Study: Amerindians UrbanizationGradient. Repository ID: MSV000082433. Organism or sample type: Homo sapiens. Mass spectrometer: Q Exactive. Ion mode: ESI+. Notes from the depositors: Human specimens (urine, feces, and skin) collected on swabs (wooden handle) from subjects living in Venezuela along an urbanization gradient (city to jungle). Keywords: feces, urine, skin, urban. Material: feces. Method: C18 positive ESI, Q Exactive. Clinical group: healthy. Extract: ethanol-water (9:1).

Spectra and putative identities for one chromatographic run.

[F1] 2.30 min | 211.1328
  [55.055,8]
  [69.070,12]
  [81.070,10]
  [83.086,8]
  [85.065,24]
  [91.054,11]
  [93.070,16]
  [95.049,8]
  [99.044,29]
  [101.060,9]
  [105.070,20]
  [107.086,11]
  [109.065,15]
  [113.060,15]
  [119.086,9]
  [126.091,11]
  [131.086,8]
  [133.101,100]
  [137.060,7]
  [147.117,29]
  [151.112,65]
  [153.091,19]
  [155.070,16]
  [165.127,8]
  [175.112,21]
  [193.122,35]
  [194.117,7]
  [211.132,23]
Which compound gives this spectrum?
[M+H]+ of Jasmonic acid (C12H18O3); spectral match. C1CC(CC(=O)O)C(CC=CCC)C1=O Regioisomers cannot be ruled out by MS2. Compound class: Lipids and lipid-like molecules / Fatty Acyls.
Fragment ions: 55.055 C4H7+ from *C=CCC; 69.070 C5H9+ from *CC=CCC; 81.070 C6H9+; 83.086 C6H11+; 85.065 C5H9O+; 91.054 C7H7+; 93.070 C7H9+; 95.049 C6H7O+; 105.070 C8H9+; 107.086 C8H11+; 109.065 C7H9O+; 113.060 C6H9O2+ (C6H10O lost); 119.086 C9H11+ (C3H8O3 lost); 131.086 C10H11+ (C2H8O3 lost); 137.060 C8H9O2+ (C4H10O lost); 147.117 C11H15+ (CH2O2 + H2O lost); 151.112 C10H15O+ from *C1CCC(=O)C1CC=CCC; 155.070 C8H11O3+ from *CC1C(=O)CCC1CC(=O)O; 165.127 C11H17O+ (CH2O2 lost); 175.112 C12H15O+ (2 H2O lost); 193.122 C12H17O2+ (H2O lost); 211.132 precursor

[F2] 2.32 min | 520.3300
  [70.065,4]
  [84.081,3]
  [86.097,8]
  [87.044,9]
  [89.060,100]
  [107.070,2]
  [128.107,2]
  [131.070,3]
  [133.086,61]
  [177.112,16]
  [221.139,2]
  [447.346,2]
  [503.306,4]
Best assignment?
Ion formula C22H50NO12+; adduct and structure open. Class: Organooxygen compounds.
Fragment ions: 87.044 C4H7O2+; 89.060 C4H9O2+; 177.112 C8H17O4+; 503.306 C22H47O12+ (NH3 lost)

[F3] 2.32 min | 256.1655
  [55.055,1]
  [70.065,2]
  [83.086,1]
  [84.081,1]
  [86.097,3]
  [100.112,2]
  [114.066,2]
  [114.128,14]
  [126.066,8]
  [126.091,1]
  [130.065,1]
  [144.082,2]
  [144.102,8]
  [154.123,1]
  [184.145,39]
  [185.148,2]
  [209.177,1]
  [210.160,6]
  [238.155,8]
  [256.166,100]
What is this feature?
C12H22N3O3+; most likely C12H21N3O3 as [M+H]+. No structure assigned.
Fragment ions: 70.065 C4H8N+; 86.097 C5H12N+; 100.112 C6H14N+; 114.128 C7H16N+; 126.066 C5H8N3O+; 144.082 C10H10N+; 144.102 C7H14NO2+; 184.145 C9H18N3O+ (C3H4O2 lost); 210.160 C11H20N3O+ (CH2O2 lost); 238.155 C12H20N3O2+ (H2O lost); 256.166 precursor

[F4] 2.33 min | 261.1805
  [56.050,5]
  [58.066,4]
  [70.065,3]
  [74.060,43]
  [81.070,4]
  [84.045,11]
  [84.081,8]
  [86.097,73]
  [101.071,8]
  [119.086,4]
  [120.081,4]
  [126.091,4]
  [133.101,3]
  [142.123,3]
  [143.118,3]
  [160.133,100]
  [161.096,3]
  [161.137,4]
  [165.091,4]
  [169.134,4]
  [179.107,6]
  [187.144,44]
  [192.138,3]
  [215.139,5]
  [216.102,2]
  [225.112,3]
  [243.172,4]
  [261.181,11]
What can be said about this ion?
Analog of Thr-Ile (CCC(C)C(NC(=O)C(N)C(C)O)C(=O)O); mass difference +28.0313, +C2H4. Ion C12H25N2O4+, neutral C12H24N2O4. The scaffold is a hypothesis.
Fragment ions: 56.050 C3H6N+; 58.066 C3H8N+; 70.065 C4H8N+; 74.060 C3H8NO+; 84.045 C4H6NO+; 84.081 C5H10N+; 86.097 C5H12N+; 101.071 C4H9N2O+; 120.081 C8H10N+; 142.123 C8H16NO+; 143.118 C7H15N2O+; 160.133 C8H18NO2+; 165.091 C10H13O2+ (C2H12N2O2 lost); 169.134 C9H17N2O+ (C3H8O3 lost); 179.107 C11H15O2+ (CH10N2O2 lost); 187.144 C9H19N2O2+ (C3H6O2 lost); 215.139 C10H19N2O3+ (C2H6O lost); 243.172 C12H23N2O3+ (H2O lost); 261.181 precursor

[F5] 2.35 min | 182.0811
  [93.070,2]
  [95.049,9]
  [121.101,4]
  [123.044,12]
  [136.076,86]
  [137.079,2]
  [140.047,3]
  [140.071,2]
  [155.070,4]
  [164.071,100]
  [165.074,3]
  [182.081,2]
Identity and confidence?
Ion formula C9H12NO3+; adduct and structure open.
Fragment ions: 95.049 C6H7O+ (C3H5NO2 lost); 123.044 C7H7O2+ (C2H5NO lost); 136.076 C8H10NO+ (CH2O2 lost); 164.071 C9H10NO2+ (H2O lost); 182.081 precursor

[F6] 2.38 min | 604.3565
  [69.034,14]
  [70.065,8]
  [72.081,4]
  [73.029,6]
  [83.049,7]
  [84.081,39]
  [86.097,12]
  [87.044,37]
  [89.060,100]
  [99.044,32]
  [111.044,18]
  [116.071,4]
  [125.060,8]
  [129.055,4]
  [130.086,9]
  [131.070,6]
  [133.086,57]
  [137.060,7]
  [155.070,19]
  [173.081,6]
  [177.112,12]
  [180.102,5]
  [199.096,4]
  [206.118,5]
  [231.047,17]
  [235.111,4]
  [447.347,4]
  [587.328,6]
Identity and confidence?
Ion formula C26H54NO14+; adduct and structure open.
Fragment ions: 69.034 C4H5O+; 73.029 C3H5O2+; 83.049 C5H7O+; 87.044 C4H7O2+; 89.060 C4H9O2+; 99.044 C5H7O2+; 111.044 C6H7O2+; 125.060 C7H9O2+; 131.070 C6H11O3+; 137.060 C8H9O2+; 155.070 C8H11O3+; 173.081 C8H13O4+; 177.112 C8H17O4+; 180.102 C10H14NO2+; 199.096 C10H15O4+; 206.118 C12H16NO2+; 235.111 C17H15O+; 587.328 C26H51O14+ (NH3 lost)

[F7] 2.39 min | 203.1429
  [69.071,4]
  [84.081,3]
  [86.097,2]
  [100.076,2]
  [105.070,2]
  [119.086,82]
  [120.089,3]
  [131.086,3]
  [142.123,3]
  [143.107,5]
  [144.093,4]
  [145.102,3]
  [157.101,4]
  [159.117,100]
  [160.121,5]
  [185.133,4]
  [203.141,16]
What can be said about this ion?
Ion formula C14H19O+; adduct and structure open.
Fragment ions: 119.086 C9H11+ (C5H8O lost); 159.117 C12H15+ (C2H4O lost); 203.141 precursor

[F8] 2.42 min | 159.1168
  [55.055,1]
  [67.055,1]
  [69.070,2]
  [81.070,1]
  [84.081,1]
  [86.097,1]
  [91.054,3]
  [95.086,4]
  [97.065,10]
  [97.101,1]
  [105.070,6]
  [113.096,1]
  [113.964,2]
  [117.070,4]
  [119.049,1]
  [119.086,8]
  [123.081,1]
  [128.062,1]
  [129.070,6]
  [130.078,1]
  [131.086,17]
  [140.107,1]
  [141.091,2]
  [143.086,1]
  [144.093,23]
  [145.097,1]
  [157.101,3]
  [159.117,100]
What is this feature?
Ion formula C12H15+; adduct and structure open.
Fragment ions: 55.055 C4H7+; 67.055 C5H7+ (C7H8 lost); 69.070 C5H9+ (C7H6 lost); 81.070 C6H9+ (C6H6 lost); 91.054 C7H7+ (C5H8 lost); 95.086 C7H11+ (C5H4 lost); 105.070 C8H9+ (C4H6 lost); 117.070 C9H9+ (C3H6 lost); 119.086 C9H11+ (C3H4 lost); 129.070 C10H9+ (C2H6 lost); 131.086 C10H11+ (C2H4 lost); 144.093 C11H12+•; 159.117 precursor

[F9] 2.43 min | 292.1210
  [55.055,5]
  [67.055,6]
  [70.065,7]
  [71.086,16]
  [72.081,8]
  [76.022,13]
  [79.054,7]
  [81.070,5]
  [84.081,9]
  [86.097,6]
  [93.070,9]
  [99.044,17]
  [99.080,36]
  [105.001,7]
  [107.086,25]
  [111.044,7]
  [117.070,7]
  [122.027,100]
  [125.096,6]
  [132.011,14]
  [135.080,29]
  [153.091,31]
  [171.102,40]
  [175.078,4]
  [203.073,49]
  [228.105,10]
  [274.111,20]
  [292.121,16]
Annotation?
C12H22NO5S+; most likely C12H21NO5S as [M+H]+. No structure assigned. Class: Carboxylic acids and derivatives.
Fragment ions: 55.055 C4H7+; 67.055 C5H7+; 70.065 C4H8N+; 71.086 C5H11+; 72.081 C4H10N+; 76.022 C2H6NS+; 79.054 C6H7+; 81.070 C6H9+; 84.081 C5H10N+; 86.097 C5H12N+; 93.070 C7H9+; 99.044 C5H7O2+; 99.080 C6H11O+; 105.001 C3H5O2S+; 107.086 C8H11+; 111.044 C6H7O2+; 117.070 C9H9+; 122.027 C3H8NO2S+; 125.096 C8H13O+; 132.011 C4H6NO2S+; 135.080 C9H11O+; 153.091 C9H13O2+; 171.102 C9H15O3+; 175.078 C8H15O2S+; 203.073 C9H15O3S+ (C3H7NO2 lost); 228.105 C11H18NO2S+ (CH2O2 + H2O lost); 274.111 C12H20NO4S+ (H2O lost); 292.121 precursor

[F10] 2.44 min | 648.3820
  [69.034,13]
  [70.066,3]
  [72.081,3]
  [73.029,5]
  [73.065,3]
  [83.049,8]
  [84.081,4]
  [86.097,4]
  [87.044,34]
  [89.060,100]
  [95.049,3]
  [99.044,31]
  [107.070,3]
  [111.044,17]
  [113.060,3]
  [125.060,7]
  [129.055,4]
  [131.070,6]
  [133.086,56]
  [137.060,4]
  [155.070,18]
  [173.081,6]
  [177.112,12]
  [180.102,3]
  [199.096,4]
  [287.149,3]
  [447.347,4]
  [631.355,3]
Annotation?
C28H58NO15+; most likely C28H54O15 as [M+NH4]+. No structure assigned.
Fragment ions: 69.034 C4H5O+; 73.029 C3H5O2+; 83.049 C5H7O+; 87.044 C4H7O2+; 89.060 C4H9O2+; 99.044 C5H7O2+; 111.044 C6H7O2+; 125.060 C7H9O2+; 131.070 C6H11O3+; 137.060 C8H9O2+; 155.070 C8H11O3+; 173.081 C8H13O4+; 177.112 C8H17O4+
Structure candidates for C28H54O15 [M+NH4]+, most likely first: OCCOCCOCCOCCOCCOCCOC1COC2C(OCCOCCOCCOCCOCCO)COC12 (in silico) 0.14; something else 0.86

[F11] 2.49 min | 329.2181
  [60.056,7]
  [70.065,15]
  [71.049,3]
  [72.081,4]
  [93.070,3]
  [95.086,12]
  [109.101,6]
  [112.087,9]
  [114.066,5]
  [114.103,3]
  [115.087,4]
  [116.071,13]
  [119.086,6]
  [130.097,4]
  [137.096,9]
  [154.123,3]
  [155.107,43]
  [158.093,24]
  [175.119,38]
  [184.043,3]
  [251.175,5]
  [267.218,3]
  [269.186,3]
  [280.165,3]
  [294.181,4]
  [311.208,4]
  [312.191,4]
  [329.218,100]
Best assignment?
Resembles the [M+H]+ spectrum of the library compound (CCCC=CC(=O)NC(CCCNC(=N)N)C(=O)O, m/z 271.1765); the precursor differs by +C3H6O. Ion C15H29N4O4+, neutral C15H28N4O4. The scaffold is a hypothesis.
Fragment ions: 70.065 C4H8N+; 72.081 C4H10N+; 112.087 C5H10N3+; 114.103 C5H12N3+; 115.087 C5H11N2O+; 116.071 C5H10NO2+; 130.097 C5H12N3O+; 137.096 C9H13O+; 155.107 C9H15O2+; 158.093 C6H12N3O2+; 175.119 C6H15N4O2+; 251.175 C14H23N2O2+ (CH6N2O2 lost); 269.186 C14H25N2O3+ (CH4N2O lost); 311.208 C15H27N4O3+ (H2O lost); 312.191 C15H26N3O4+ (NH3 lost); 329.218 precursor

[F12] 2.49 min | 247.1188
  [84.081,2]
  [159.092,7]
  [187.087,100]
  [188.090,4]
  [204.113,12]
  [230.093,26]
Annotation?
C12H15N4O2+; most likely C12H14N4O2 as [M+H]+. No structure assigned.
Fragment ions: 159.092 C10H11N2+ (C2H4N2O2 lost); 187.087 C11H11N2O+ (CH4N2O lost); 204.113 C11H14N3O+ (HNCO lost); 230.093 C12H12N3O2+ (NH3 lost)

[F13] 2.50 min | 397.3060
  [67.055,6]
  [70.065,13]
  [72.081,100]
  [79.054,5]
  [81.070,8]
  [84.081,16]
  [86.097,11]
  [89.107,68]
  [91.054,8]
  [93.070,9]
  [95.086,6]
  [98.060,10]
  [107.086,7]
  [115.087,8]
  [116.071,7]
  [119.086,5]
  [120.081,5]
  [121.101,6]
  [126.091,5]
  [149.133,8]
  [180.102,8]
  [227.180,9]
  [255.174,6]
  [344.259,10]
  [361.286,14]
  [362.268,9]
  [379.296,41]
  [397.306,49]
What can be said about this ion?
C22H41N2O4+; most likely C22H40N2O4 as [M+H]+. No structure assigned.
Fragment ions: 67.055 C5H7+; 70.065 C4H8N+; 72.081 C4H10N+; 79.054 C6H7+; 81.070 C6H9+; 84.081 C5H10N+; 86.097 C5H12N+; 89.107 C4H13N2+; 91.054 C7H7+; 93.070 C7H9+; 95.086 C7H11+; 98.060 C5H8NO+; 107.086 C8H11+; 115.087 C5H11N2O+; 116.071 C5H10NO2+; 119.086 C9H11+; 120.081 C8H10N+; 126.091 C7H12NO+; 149.133 C11H17+; 180.102 C10H14NO2+; 344.259 C22H34NO2+ (2 H2O + NH3 lost); 361.286 C22H37N2O2+ (2 H2O lost); 362.268 C22H36NO3+ (H2O + NH3 lost); 379.296 C22H39N2O3+ (H2O lost); 397.306 precursor

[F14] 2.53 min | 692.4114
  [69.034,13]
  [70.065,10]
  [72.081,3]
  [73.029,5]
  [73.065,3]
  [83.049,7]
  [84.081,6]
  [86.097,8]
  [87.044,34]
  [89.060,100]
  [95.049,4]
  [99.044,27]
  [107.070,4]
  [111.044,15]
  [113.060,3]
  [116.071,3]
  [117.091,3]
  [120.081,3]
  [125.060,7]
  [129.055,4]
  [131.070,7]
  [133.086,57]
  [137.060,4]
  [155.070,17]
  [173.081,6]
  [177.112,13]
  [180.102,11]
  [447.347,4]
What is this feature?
C30H62NO16+; most likely C30H58O16 as [M+NH4]+. No structure assigned.
Fragment ions: 69.034 C4H5O+; 73.029 C3H5O2+; 83.049 C5H7O+; 87.044 C4H7O2+; 89.060 C4H9O2+; 95.049 C6H7O+; 99.044 C5H7O2+; 111.044 C6H7O2+; 125.060 C7H9O2+; 129.055 C6H9O3+; 131.070 C6H11O3+; 137.060 C8H9O2+; 155.070 C8H11O3+; 173.081 C8H13O4+; 177.112 C8H17O4+; 180.102 C10H14NO2+
Structure candidates for C30H58O16 [M+NH4]+, most likely first: OCCOCCOCCOCCOCCOCCOC1COC2C(OCCOCCOCCOCCOCCOCCO)COC12 (in silico) 0.13; O=C(O)CCCCC(=O)OCCOCCOCCOCCOCCOCCOCCOCCOCCOCCOCCOCCO 0.05; O=C(CCCCC(=O)OCCOCCOCCOCCOCCOCCO)OCCOCCOCCOCCOCCOCCO (in silico) 0.03; something else 0.79

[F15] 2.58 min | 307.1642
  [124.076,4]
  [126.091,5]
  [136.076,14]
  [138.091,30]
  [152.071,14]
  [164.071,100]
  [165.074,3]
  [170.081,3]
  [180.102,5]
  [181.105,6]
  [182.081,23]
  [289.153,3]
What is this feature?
Ion formula C16H23N2O4+; adduct and structure open.
Fragment ions: 126.091 C7H12NO+; 136.076 C8H10NO+; 138.091 C8H12NO+; 152.071 C8H10NO2+; 164.071 C9H10NO2+; 180.102 C10H14NO2+; 182.081 C9H12NO3+

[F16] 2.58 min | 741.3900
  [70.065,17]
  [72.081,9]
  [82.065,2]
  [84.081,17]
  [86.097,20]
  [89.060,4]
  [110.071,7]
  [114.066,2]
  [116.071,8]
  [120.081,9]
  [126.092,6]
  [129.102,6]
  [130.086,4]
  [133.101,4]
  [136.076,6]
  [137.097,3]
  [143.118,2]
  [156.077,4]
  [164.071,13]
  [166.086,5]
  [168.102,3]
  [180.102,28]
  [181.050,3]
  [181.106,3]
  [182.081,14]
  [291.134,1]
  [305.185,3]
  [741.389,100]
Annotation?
Best formula C35H56N4O13 as [M+H]+; not identified further.
Fragment ions: 70.065 C4H8N+; 72.081 C4H10N+; 82.065 C5H8N+; 84.081 C5H10N+; 86.097 C5H12N+; 89.060 C4H9O2+; 110.071 C5H8N3+; 114.066 C4H8N3O+; 116.071 C5H10NO2+; 120.081 C8H10N+; 126.092 C7H12NO+; 129.102 C6H13N2O+; 130.086 C6H12NO2+; 136.076 C8H10NO+; 137.097 C9H13O+; 143.118 C7H15N2O+; 156.077 C6H10N3O2+; 164.071 C9H10NO2+; 166.086 C9H12NO2+; 168.102 C9H14NO2+; 180.102 C10H14NO2+; 181.050 C9H9O4+; 182.081 C9H12NO3+; 291.134 C15H19N2O4+; 305.185 C17H25N2O3+; 741.389 precursor

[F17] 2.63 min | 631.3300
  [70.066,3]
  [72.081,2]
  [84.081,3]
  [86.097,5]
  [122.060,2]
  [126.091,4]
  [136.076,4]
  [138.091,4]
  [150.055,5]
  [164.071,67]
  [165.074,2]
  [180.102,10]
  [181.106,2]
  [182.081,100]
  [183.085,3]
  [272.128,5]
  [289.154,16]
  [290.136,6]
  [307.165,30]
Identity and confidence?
Unknown.

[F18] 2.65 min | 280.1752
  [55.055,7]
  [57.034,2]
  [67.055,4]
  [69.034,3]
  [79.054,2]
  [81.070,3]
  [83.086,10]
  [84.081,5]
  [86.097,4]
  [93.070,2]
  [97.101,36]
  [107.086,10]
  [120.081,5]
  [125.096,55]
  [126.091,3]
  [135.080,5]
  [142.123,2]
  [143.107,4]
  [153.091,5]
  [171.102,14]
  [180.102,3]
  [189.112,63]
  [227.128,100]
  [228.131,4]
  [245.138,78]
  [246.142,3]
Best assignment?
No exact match. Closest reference: MG 9:1;O2 ([M+H]+ 263.1489), shifted by +17.0265 (+H3N). Ion formula C12H26NO6+. Treat the relationship as a lead only.
Fragment ions: 55.055 C4H7+; 57.034 C3H5O+; 67.055 C5H7+; 69.034 C4H5O+; 79.054 C6H7+; 81.070 C6H9+; 83.086 C6H11+; 84.081 C5H10N+; 86.097 C5H12N+; 93.070 C7H9+; 97.101 C7H13+; 107.086 C8H11+; 125.096 C8H13O+; 135.080 C9H11O+; 142.123 C8H16NO+; 143.107 C8H15O2+; 153.091 C9H13O2+; 171.102 C9H15O3+; 189.112 C9H17O4+ (C3H9NO2 lost); 227.128 C12H19O4+ (2 H2O + NH3 lost); 245.138 C12H21O5+ (H2O + NH3 lost)

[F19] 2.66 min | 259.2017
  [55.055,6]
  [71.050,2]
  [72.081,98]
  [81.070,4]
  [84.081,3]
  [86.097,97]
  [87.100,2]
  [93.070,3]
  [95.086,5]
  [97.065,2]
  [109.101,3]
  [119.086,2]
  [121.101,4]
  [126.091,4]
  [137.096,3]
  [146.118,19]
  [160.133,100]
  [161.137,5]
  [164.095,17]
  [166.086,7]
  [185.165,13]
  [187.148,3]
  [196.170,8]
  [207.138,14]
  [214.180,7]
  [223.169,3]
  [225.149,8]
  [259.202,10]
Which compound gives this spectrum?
C13H27N2O3+; most likely C13H26N2O3 as [M+H]+. No structure assigned. Class: Carboxylic acids and derivatives.
Fragment ions: 55.055 C4H7+; 72.081 C4H10N+; 81.070 C6H9+; 86.097 C5H12N+; 95.086 C7H11+; 126.091 C7H12NO+; 146.118 C7H16NO2+; 160.133 C8H18NO2+ (C5H9NO lost); 185.165 C10H21N2O+ (C3H6O2 lost); 196.170 C12H22NO+ (CH5NO2 lost); 214.180 C12H24NO2+ (CH3NO lost); 259.202 precursor
Structure candidates for C13H26N2O3 [M+H]+, most likely first: CCOC(=O)C(NC(=O)C(N)C(C)C)C(C)CC (in silico) 0.13; something else 0.87

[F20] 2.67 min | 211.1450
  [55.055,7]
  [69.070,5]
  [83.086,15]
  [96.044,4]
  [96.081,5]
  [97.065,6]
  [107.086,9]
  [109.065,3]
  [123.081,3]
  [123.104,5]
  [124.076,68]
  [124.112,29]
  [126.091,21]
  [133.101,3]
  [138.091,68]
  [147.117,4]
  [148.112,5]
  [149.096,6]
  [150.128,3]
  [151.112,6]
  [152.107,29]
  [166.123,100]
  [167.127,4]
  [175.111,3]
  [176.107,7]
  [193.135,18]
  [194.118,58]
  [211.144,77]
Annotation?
Ion formula C11H19N2O2+; adduct and structure open.
Fragment ions: 55.055 C4H7+; 69.070 C5H9+; 83.086 C6H11+; 96.044 C5H6NO+; 96.081 C6H10N+; 97.065 C6H9O+; 107.086 C8H11+; 124.076 C7H10NO+ (C4H9NO lost); 124.112 C8H14N+ (C3H5NO2 lost); 126.091 C7H12NO+ (C4H7NO lost); 138.091 C8H12NO+ (C3H7NO lost); 148.112 C10H14N+ (CH5NO2 lost); 149.096 C10H13O+ (CH6N2O lost); 151.112 C10H15O+ (CH4N2O lost); 152.107 C9H14NO+ (C2H5NO lost); 166.123 C10H16NO+ (CH3NO lost); 176.107 C11H14NO+ (H2O + NH3 lost); 193.135 C11H17N2O+ (H2O lost); 194.118 C11H16NO2+ (NH3 lost); 211.144 precursor

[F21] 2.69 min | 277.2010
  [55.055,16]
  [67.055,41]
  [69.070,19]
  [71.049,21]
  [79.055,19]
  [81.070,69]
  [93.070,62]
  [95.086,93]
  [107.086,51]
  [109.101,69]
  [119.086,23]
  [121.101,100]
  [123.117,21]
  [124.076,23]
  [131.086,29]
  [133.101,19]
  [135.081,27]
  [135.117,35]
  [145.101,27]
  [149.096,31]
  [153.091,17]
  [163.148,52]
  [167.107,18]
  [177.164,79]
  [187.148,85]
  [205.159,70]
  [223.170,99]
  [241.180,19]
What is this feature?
C14H29O5+; most likely C14H28O5 as [M+H]+. No structure assigned.
Fragment ions: 55.055 C4H7+; 67.055 C5H7+; 69.070 C5H9+; 71.049 C4H7O+; 79.055 C6H7+; 81.070 C6H9+; 93.070 C7H9+; 95.086 C7H11+; 107.086 C8H11+; 109.101 C8H13+; 119.086 C9H11+; 123.117 C9H15+; 131.086 C10H11+; 135.081 C9H11O+; 135.117 C10H15+; 145.101 C11H13+; 149.096 C10H13O+; 163.148 C12H19+; 177.164 C13H21+; 187.148 C14H19+ (H10O5 lost); 205.159 C14H21O+ (H8O4 lost); 223.170 C14H23O2+ (3 H2O lost); 241.180 C14H25O3+ (2 H2O lost)

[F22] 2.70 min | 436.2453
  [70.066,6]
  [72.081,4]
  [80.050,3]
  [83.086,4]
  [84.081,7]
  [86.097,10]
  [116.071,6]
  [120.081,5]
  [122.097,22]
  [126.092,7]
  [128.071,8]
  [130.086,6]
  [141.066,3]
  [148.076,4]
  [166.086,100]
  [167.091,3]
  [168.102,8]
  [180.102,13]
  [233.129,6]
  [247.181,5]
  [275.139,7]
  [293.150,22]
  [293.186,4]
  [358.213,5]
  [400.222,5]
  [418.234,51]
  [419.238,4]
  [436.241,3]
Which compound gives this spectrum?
C22H34N3O6+; most likely C22H33N3O6 as [M+H]+. No structure assigned.
Fragment ions: 70.066 C4H8N+; 83.086 C6H11+; 84.081 C5H10N+; 86.097 C5H12N+; 116.071 C5H10NO2+; 120.081 C8H10N+; 122.097 C8H12N+; 126.092 C7H12NO+; 128.071 C6H10NO2+; 130.086 C6H12NO2+; 166.086 C9H12NO2+; 168.102 C9H14NO2+; 180.102 C10H14NO2+; 233.129 C13H17N2O2+; 247.181 C15H23N2O+; 275.139 C15H19N2O3+; 293.150 C15H21N2O4+; 358.213 C20H28N3O3+ (C2H6O3 lost); 400.222 C22H30N3O4+ (2 H2O lost); 418.234 C22H32N3O5+ (H2O lost); 436.241 precursor
